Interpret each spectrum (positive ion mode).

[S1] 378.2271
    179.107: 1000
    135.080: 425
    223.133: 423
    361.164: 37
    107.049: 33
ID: Ion formula C21H32NO5+; adduct and structure open. Likely class: Benzene and substituted derivatives. Retention 8.1 min.

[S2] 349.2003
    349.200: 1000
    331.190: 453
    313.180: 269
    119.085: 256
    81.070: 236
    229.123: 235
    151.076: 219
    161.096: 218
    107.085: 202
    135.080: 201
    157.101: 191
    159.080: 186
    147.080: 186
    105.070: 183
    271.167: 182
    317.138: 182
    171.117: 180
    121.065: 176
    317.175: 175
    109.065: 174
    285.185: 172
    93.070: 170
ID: Ion formula C20H29O5+; adduct and structure open. Retention 8.1 min.

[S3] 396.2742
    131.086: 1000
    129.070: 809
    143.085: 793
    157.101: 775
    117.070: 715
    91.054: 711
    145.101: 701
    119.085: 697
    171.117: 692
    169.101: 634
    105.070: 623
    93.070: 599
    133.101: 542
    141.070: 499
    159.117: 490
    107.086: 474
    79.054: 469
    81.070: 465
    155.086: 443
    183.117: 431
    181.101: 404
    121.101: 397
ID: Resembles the [M+NH4]+ spectrum of lovastatin (CCC(C)C(=O)OC1CC(C)C=C2C=CC(C)C(CCC3CC(O)CC(=O)O3)C21, m/z 422.2901); the precursor differs by -C2H2. (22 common, 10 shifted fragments) So [M+NH4]+ of C22H34O5. The scaffold is a hypothesis. Retention 8.2 min.

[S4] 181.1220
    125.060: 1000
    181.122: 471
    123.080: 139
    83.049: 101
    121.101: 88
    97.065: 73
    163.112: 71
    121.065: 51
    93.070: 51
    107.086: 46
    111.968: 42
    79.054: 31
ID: Ion formula C11H17O2+; adduct and structure open. Retention 8.0 min.

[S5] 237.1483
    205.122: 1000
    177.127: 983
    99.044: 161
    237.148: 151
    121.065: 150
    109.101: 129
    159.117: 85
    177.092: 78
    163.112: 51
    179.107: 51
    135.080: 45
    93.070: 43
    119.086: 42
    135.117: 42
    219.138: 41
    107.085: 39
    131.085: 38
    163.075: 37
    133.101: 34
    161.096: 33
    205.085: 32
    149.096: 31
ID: C14H21O3+; most likely C14H20O3 as [M+H]+. No structure assigned. Retention 8.1 min.

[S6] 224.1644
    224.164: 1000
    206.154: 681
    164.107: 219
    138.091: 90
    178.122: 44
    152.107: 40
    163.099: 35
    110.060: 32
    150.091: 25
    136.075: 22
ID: C13H22NO2+; most likely C13H21NO2 as [M+H]+. No structure assigned. Retention 8.1 min.

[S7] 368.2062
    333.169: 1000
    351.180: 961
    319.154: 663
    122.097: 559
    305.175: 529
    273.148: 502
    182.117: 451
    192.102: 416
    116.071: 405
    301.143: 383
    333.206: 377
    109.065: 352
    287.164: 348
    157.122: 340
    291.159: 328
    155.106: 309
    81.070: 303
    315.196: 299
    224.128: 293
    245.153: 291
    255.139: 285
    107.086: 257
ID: Ion formula C19H30NO6+; adduct and structure open. Retention 8.1 min.

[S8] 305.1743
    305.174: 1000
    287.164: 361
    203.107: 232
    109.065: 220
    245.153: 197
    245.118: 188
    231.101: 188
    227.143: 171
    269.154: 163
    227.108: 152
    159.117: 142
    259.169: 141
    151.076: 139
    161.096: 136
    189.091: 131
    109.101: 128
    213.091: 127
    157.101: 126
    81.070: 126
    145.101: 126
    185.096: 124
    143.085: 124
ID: Ion formula C18H25O4+; adduct and structure open. Retention 8.1 min.

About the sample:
Source given for the study: Ocean Environmental Samples
Acquired on: Q Exactive
Sample metadata: method: Q Exactive LC-MS
Data set: 220420 PlumesBlooms EnvMetabOrbi
MassIVE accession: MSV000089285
